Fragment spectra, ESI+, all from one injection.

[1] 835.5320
95.0854:37 109.1036:20 123.1193:25 239.2369:43[C16H31O+] 263.2385:36 264.2408:17 313.2738:48[C19H37O3+] 337.2776:17 573.4893:141[C37H65O4+] 574.4934:65 575.5041:999[C37H67O4+] 576.5072:480 577.5123:118 578.5246:16
ID: C43H80O13P+; most likely C43H79O13P as [M+H]+. No structure assigned. Elutes at 336 s.

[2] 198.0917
91.0539:309[C7H7+ (C6H5NO lost)] 104.0505:199[C7H6N+ (C6H6O lost)] 115.0554:125 128.0625:224[C10H8+•] 130.0616:116 143.0750:171 152.0628:98[C12H8+•] 153.0708:164[C12H9+ (CH3NO lost)] 154.0650:744[C11H8N+ (C2H4O lost)] 155.0730:525[C11H9N+•] 156.0802:142[C11H10N+ (C2H2O lost)] 168.0841:193 170.0987:195 198.0917:999[C13H12NO+ precursor]
ID: Composition C13H12NO+; not identified further. Elutes at 341 s.

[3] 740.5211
95.0837:55 109.0997:41 123.1176:73[C9H15+] 263.2371:83[C18H31O+] 306.2777:75 599.5033:999[C39H67O4+ (C2H8NO4P lost)] 600.5071:330 601.5126:116
ID: Level 3: PE 36:4 | C41H74NO8P | [M+H]+. Sum composition; the individual chains are not resolved. Elutes at 368 s.

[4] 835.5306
109.1014:25 121.1032:26 123.1166:17 239.2375:41[C16H31O+] 263.2392:37 313.2748:39 337.2726:16 573.4868:101[C37H65O4+] 574.4917:69 575.5029:999[C37H67O4+] 576.5095:396[C37H68O4+•] 577.5094:72 578.5175:27 832.4076:21
ID: C43H80O13P+; most likely C43H79O13P as [M+H]+. No structure assigned. Elutes at 369 s.

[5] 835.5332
109.1006:16 151.1514:15 239.2380:91[C16H31O+] 263.2372:26 313.2750:25 337.2716:23 573.4880:143[C37H65O4+] 574.4944:43 575.3833:25 575.5032:999[C37H67O4+] 576.4225:15 576.5079:363 577.5083:87 578.5167:33
ID: C43H80O13P+; most likely C43H79O13P as [M+H]+. No structure assigned. Class: Glycerophospholipids. Elutes at 371 s.

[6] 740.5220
184.0749:51[C12H10NO+] 263.2401:74 306.2809:49 337.2759:52 599.5039:999[C39H67O4+ (C2H8NO4P lost)] 600.5046:414 601.5150:119
ID: Composition C41H75NO8P+; not identified further. Elutes at 371 s.

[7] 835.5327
95.0883:13 123.1165:19 137.1316:12 163.1483:12 239.2359:41 263.2364:54[C18H31O+] 313.2755:40 337.2747:21 573.4878:75[C37H65O4+] 574.4893:28 575.3870:13 575.5039:999[C37H67O4+] 576.5074:385 577.5127:101
ID: C43H80O13P+; most likely C43H79O13P as [M+H]+. No structure assigned. Elutes at 400 s.

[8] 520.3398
86.0967:35 104.1074:223[C5H14NO+] 105.1105:17 125.0000:76[C2H6O4P+] 184.0737:999[C5H15NO4P+] 185.0783:51 258.1093:34 337.2744:39 462.2285:37 502.3279:44[C26H49NO6P+ (H2O lost)] 503.3409:10 518.2587:13 520.3386:178[C26H51NO7P+ precursor]
ID: Lipid: LPC 18:2 (C26H50NO7P, [M+H]+). Elutes at 411 s.

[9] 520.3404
104.1078:107[C5H14NO+] 154.9426:105 172.9513:106 184.0735:752[C5H15NO4P+] 190.9656:65 198.9747:64 308.2953:239[C20H38NO+] 364.2520:165 444.2174:227 445.2249:80 462.2292:999 463.2310:215 518.2560:306 520.3389:174[C26H51NO7P+ precursor]
ID: Level 3: LPC 18:2 | C26H50NO7P | [M+H]+. Double-bond position and branching are not determined. Elutes at 414 s.

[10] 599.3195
95.0869:15 98.9846:31 121.0998:15 155.0108:111[C3H8O5P+] 173.0216:37 247.2421:22 261.0376:30 265.2539:52 266.2555:16 317.0637:18 335.0744:41[C9H20O11P+] 339.2898:999[C21H39O3+] 340.2938:244 341.2967:27
ID: C27H52O12P+; most likely C27H51O12P as [M+H]+. No structure assigned. Elutes at 416 s.

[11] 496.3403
86.0973:38 104.1075:204[C5H14NO+] 105.1103:11 125.0002:79[C2H6O4P+] 184.0734:999[C5H15NO4P+] 185.0765:58 258.1115:27 313.2754:45 478.3287:47[C24H49NO6P+ (H2O lost)] 496.3395:155[C24H51NO7P+ precursor]
ID: Lipid: LPC 16:0 (C24H50NO7P, [M+H]+). The spectrum gives chain length, not branching or attachment site. Elutes at 423 s.

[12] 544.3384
86.0959:33 104.1058:51 146.9815:999[C2H5NaO4P+] 164.9909:82 240.0980:35 265.2540:49 339.2898:897[C21H39O3+] 340.2938:223 361.2713:42[C21H38NaO3+ (C5H14NO4P lost)] 478.3233:44 485.2631:771[C23H43NaO7P+ (C3H9N lost)] 486.2673:236 487.2769:56 544.3386:380[C26H52NNaO7P+ precursor]
ID: C26H52NNaO7P+; most likely C26H52NO7P as [M+Na]+. No structure assigned. Elutes at 426 s.

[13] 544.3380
86.0965:44[C5H12N+] 104.1073:282[C5H14NO+] 146.9819:124[C2H5NaO4P+] 331.2238:42 339.2898:184[C21H39O3+] 340.2894:53 478.3325:84 485.1957:49 485.2644:999[C23H43NaO7P+ (C3H9N lost)] 486.2696:262 502.3420:65 542.3393:41 544.3403:177[C26H52NNaO7P+ precursor]
ID: C26H52NNaO7P+; most likely C26H52NO7P as [M+Na]+. No structure assigned. Elutes at 435 s.

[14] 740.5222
109.1038:40 123.1165:42[C9H15+] 175.1467:36 184.0744:161[C5H15NO4P+] 263.2364:103[C18H31O+] 264.2388:44 306.2799:70[C20H36NO+] 337.2764:42 573.4877:158[C37H65O4+ (C4H10NO4P lost)] 597.4822:49 598.4962:39 599.5046:999[C39H67O4+ (C2H8NO4P lost)] 600.5067:391 601.5106:98
ID: Composition C41H75NO8P+; not identified further. Elutes at 450 s.

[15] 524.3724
86.0964:19 104.1075:228[C5H14NO+] 125.0004:47[C2H6O4P+] 184.0735:999[C5H15NO4P+] 185.0774:81 258.1143:35 341.3053:45[C21H41O3+ (C5H14NO4P lost)] 481.3279:28 506.3612:64[C26H53NO6P+ (H2O lost)] 507.3677:22 521.3104:20 522.3086:17 522.6021:18 524.3699:246[C26H55NO7P+ precursor]
ID: LPC 18:0, C26H54NO7P, [M+H]+; lysophosphatidylcholine by its class-specific fragments. The spectrum gives chain length, not branching or attachment site. Elutes at 460 s.

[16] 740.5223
95.0877:39 109.1052:35 184.0746:142 263.2367:46[C18H31O+] 306.2803:62[C20H36NO+] 337.2715:41 573.4872:138[C37H65O4+ (C4H10NO4P lost)] 597.4885:36 598.5027:27 599.5029:999[C39H67O4+ (C2H8NO4P lost)] 600.5081:466 601.5086:113 737.4517:30 737.4975:46
ID: Composition C41H75NO8P+; not identified further. Elutes at 466 s.

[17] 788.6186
125.0009:16 184.0735:999[C5H15NO4P+] 185.0765:215 186.0782:140 187.0807:14 784.5798:33 785.5796:71 786.5836:16 788.6135:34[C44H87NO8P+ precursor]
ID: Lipid: PC 36:1 (C44H86NO8P, [M+H]+). Sum composition; the individual chains are not resolved. Elutes at 470 s.

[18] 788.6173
86.0967:16 125.0003:30 184.0735:999[C5H15NO4P+] 185.0768:212 186.0776:145 784.5739:33 785.5788:80 786.5867:17 788.6143:35[C44H87NO8P+ precursor]
ID: Level 3: PC 36:1 | C44H86NO8P | [M+H]+. Sum composition; the individual chains are not resolved. Elutes at 482 s.

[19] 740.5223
95.0849:51[C7H11+] 109.0999:36 123.1169:26 137.1308:32 184.0738:174[C5H15NO4P+] 263.2361:87[C18H31O+] 306.2830:91 307.2805:32 337.2761:34 573.4869:249[C37H65O4+ (C4H10NO4P lost)] 597.4889:67[C39H65O4+ (C2H10NO4P lost)] 599.5039:999[C39H67O4+ (C2H8NO4P lost)] 600.5065:438 601.5079:71
ID: Composition C41H75NO8P+; not identified further. Class: Glycerophospholipids. Elutes at 495 s.

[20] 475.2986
147.1170:82[C11H15+] 154.9420:52 251.0474:999[C12H12O4P+] 252.0507:150 307.1092:920[C16H20O4P+ (C12H24 lost)] 308.1123:178 363.1742:908 364.1773:205 419.2399:77
ID: C28H44O4P+; most likely C28H43O4P as [M+H]+. No structure assigned. Elutes at 496 s.
Possible structures for C28H43O4P [M+H]+ (probability): bis(2,4-ditert-butylphenyl) hydrogen phosphate, CC(C)(C)c1ccc(OP(=O)(O)Oc2ccc(C(C)(C)C)cc2C(C)(C)C)c(C(C)(C)C)c1: 0.30 | bis(2,6-ditert-butylphenyl) hydrogen phosphate, CC(C)(C)c1cccc(C(C)(C)C)c1OP(=O)(O)Oc1c(C(C)(C)C)cccc1C(C)(C)C: 0.07 | CC(C)(C)CC(C)(C)c1ccc(OP(=O)(O)Oc2ccc(C(C)(C)CC(C)(C)C)cc2)cc1: 0.04 | bis(3,5-ditert-butylphenyl) hydrogen phosphate, CC(C)(C)c1cc(OP(=O)(O)Oc2cc(C(C)(C)C)cc(C(C)(C)C)c2)cc(C(C)(C)C)c1: 0.03 | something else: 0.56

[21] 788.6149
124.9999:21 184.0735:999[C5H15NO4P+] 185.0765:244 186.0780:149 187.0810:17 784.5745:36 785.5776:76 786.5816:17 788.6149:34[C44H87NO8P+ precursor]
ID: Lipid: PC 36:1 (C44H86NO8P, [M+H]+). Sum composition; the individual chains are not resolved. Elutes at 498 s.

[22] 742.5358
184.0741:170[C5H15NO4P+] 263.2372:89[C18H31O+] 306.2783:82[C20H36NO+] 337.2731:70[C21H37O3+] 573.4894:272[C37H65O4+ (C4H12NO4P lost)] 574.4931:97 576.5027:67 598.4924:85 599.5051:567[C39H67O4+ (C2H10NO4P lost)] 600.5080:250 601.5186:999[C39H69O4+ (C2H8NO4P lost)] 602.5221:435 603.5270:89 739.5041:108
ID: Composition C41H77NO8P+; not identified further. Class: Glycerophospholipids. Elutes at 508 s.

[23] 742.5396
164.0088:71 184.0732:126[C5H15NO4P+] 263.2382:71 265.2512:65 306.2795:58[C20H36NO+] 573.4875:184[C37H65O4+ (C4H12NO4P lost)] 574.4904:53 598.4866:56 599.5033:348[C39H67O4+ (C2H10NO4P lost)] 600.5063:157 601.5189:999[C39H69O4+ (C2H8NO4P lost)] 602.5227:462 603.5242:112 739.5077:63
ID: Composition C41H77NO8P+; not identified further. Elutes at 510 s.

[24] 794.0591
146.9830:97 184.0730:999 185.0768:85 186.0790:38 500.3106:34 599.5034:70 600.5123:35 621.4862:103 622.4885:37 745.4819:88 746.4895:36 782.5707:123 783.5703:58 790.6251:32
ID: No annotation. Elutes at 528 s.

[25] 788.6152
86.0973:14 124.9996:26 184.0735:999[C5H15NO4P+] 185.0769:272 186.0781:173 187.0807:19 784.5759:36 785.5789:79 786.5814:17 788.6163:17[C44H87NO8P+ precursor]
ID: Fragments are those of a phosphatidylcholine. Mass fits PC 36:1, C44H86NO8P, as [M+H]+. Elutes at 530 s.

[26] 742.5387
95.0862:22 109.1015:20 123.1170:20 135.1169:24 184.0736:364[C5H15NO4P+] 263.2373:42[C18H31O+] 265.2527:51[C18H33O+] 306.2797:29 308.2951:34 337.2742:31 339.2898:33 601.5198:999[C39H69O4+ (C2H8NO4P lost)] 602.5229:451 603.5263:89
ID: Composition C41H77NO8P+; not identified further. Elutes at 539 s.

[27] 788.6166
86.0975:10 125.0000:20 146.9817:12 184.0734:999[C5H15NO4P+] 185.0764:209 186.0777:118 187.0807:16 784.5789:26 785.5794:60 786.5906:15 788.6151:49[C44H87NO8P+ precursor]
ID: [M+H]+ of PC 36:1, C44H86NO8P (rule-based lipid annotation). Sum composition; the individual chains are not resolved. Elutes at 539 s.

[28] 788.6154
125.0006:16 184.0733:999[C5H15NO4P+] 185.0766:190 186.0773:103 187.0808:12 784.5768:26 785.5794:61 786.5822:16 788.6158:52[C44H87NO8P+ precursor]
ID: phosphatidylcholine; PC 36:1; C44H86NO8P; [M+H]+. Sum composition; the individual chains are not resolved. Elutes at 540 s.

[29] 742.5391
95.0858:23 109.1014:21 123.1171:19 135.1169:22 184.0736:164[C5H15NO4P+] 263.2373:44[C18H31O+] 265.2527:50[C18H33O+] 306.2796:32 308.2953:34 337.2744:30 339.2895:32 601.5199:999[C39H69O4+ (C2H8NO4P lost)] 602.5231:453 603.5260:87
ID: Composition C41H77NO8P+; not identified further. Elutes at 543 s.

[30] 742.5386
95.0861:24 109.1017:22 123.1171:19 135.1171:23 184.0735:203[C5H15NO4P+] 263.2375:43[C18H31O+] 265.2529:52[C18H33O+] 306.2793:31 308.2959:34 337.2740:29 339.2901:33 601.5201:999[C39H69O4+ (C2H8NO4P lost)] 602.5233:456 603.5262:87
ID: Composition C41H77NO8P+; not identified further. Class: Glycerophospholipids. Elutes at 545 s.

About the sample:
Source given for the study: food metagenome
Instrument: maXis
Preparation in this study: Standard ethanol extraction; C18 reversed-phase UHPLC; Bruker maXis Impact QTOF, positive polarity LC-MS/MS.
Extract: ethanol
Method: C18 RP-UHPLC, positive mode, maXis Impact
Title: GFOP - Food - Plate11 grain nut
MassIVE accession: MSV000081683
